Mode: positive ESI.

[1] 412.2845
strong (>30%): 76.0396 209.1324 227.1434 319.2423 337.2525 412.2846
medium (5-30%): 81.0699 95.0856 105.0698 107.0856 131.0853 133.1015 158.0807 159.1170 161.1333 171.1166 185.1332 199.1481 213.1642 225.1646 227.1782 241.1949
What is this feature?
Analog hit: glycodeoxycholic acid | CC(CCC(=O)NCC(=O)O)C1CCC2C3CCC4CC(O)CCC4(C)C3CC(O)C12C | [M+H-2H2O]+ | delta -2.0157 | -H2. 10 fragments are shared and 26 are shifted. Ion formula C26H38NO3+. The link is tentative. RT 8.5 min.

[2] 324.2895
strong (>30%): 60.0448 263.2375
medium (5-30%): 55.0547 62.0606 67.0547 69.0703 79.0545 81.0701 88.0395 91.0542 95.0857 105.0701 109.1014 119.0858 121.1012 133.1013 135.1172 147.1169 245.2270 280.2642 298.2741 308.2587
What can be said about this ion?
Composition C20H38NO2+; not identified further. RT 11.4 min.

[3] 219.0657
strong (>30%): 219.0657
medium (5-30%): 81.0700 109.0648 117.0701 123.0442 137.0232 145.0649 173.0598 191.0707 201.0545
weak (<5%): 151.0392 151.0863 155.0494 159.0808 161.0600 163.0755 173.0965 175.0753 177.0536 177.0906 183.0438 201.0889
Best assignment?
Composition C12H11O4+; not identified further. RT 6.7 min.

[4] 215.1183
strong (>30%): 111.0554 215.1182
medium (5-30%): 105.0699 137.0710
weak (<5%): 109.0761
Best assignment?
Composition C13H15N2O+; not identified further. RT 6.6 min.

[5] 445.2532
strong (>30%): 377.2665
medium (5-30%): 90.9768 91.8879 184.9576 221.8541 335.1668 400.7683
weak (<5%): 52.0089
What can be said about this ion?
Unassigned. RT 11.7 min.

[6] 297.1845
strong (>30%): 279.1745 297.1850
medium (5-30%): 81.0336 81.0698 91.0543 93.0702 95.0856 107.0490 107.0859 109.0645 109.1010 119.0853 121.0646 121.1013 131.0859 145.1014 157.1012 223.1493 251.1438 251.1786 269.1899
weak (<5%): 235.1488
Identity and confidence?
Composition C20H25O2+; not identified further. RT 9.2 min.

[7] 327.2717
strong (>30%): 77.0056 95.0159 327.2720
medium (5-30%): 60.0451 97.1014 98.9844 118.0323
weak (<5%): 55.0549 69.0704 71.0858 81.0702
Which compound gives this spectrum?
Not annotated. RT 11.4 min.

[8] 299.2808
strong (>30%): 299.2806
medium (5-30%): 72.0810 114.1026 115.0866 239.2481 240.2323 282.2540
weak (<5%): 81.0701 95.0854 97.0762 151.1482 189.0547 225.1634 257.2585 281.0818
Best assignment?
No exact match. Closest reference: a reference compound, CCCCCCCCCCCCCC(=O)NCCCCN=C(N)N ([M+H]+ 341.3275), shifted by -42.0470 (-C3H6). 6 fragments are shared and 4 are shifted. Ion C16H35N4O+, neutral C16H34N4O. Probably C3H6 fewer (shorter chain); the site is not known. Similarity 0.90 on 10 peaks. RT 7.5 min.

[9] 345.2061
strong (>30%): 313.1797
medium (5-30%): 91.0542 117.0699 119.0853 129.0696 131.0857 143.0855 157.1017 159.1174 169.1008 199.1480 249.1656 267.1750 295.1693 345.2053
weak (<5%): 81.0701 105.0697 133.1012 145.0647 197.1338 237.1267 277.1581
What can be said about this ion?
Composition C21H29O4+; not identified further. RT 9.7 min.

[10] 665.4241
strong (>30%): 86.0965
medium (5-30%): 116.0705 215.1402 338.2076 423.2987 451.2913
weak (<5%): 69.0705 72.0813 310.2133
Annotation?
Fragment formulas: 338.2076 C17H28N3O4+, 86.0965 C5H12N+. Likely formula C33H56N6O8 ([M+H]+, ion C33H57N6O8+). Class: Polypeptides. RT 7.5 min.

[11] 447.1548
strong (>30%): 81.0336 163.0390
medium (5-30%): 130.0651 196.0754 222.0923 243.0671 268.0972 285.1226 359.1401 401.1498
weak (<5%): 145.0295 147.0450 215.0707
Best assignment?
Fragments: 268.0972 C16H14NO3+, 163.0390 C9H7O3+, 130.0651 C9H8N+, 81.0336 C5H5O+. Likely formula C25H22N2O6 ([M+H]+, ion C25H23N2O6+). Class: Carboxylic acids and derivatives. RT 8.2 min.
Candidates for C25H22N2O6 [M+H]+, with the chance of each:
- 0.22 O=C(O)C(Cc1c[nH]c2ccccc12)N(Cc1ccco1)C(=O)C=Cc1ccc(O)c(O)c1 (in silico)
- 0.78 other

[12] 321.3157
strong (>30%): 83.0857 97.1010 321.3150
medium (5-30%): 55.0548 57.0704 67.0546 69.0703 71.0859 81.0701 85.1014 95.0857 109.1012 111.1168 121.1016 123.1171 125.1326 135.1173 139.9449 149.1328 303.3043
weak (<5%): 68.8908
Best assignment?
Fragments: 97.1010 C7H13+, 83.0857 C6H11+. Composition C22H41O+; not identified further. Possibly formed in the source. RT 12.8 min.

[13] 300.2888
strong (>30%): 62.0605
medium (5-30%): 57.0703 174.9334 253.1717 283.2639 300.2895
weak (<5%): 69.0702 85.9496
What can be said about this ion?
Fragments: 283.2639 C18H35O2+, 69.0702 C5H9+, 62.0605 C2H8NO+, 57.0703 C4H9+. NAE 16:0, C18H37NO2, [M+H]+; N-acylethanolamine by its class-specific fragments. Branching and the place of the chain on the backbone are not determined. RT 11.7 min.

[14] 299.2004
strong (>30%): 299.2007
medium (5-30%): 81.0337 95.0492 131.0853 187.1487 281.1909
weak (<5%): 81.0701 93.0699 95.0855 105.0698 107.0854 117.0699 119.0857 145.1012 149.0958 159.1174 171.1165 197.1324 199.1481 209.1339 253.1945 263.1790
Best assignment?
Composition C20H27O2+; not identified further. RT 11.2 min.

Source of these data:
Sample origin: Paenibacillus alvei
Instrument: Q Exactive
Time: 4 days
Treatment: inoculated with Paenibacillus
Extract: methanol-water 1:1
Material: spent coffee grounds
Method: C18 positive mode Q Exactive
Project: Paenibacillus in spent coffee grounds
Tags: Paenibacillus, Coffee, Food
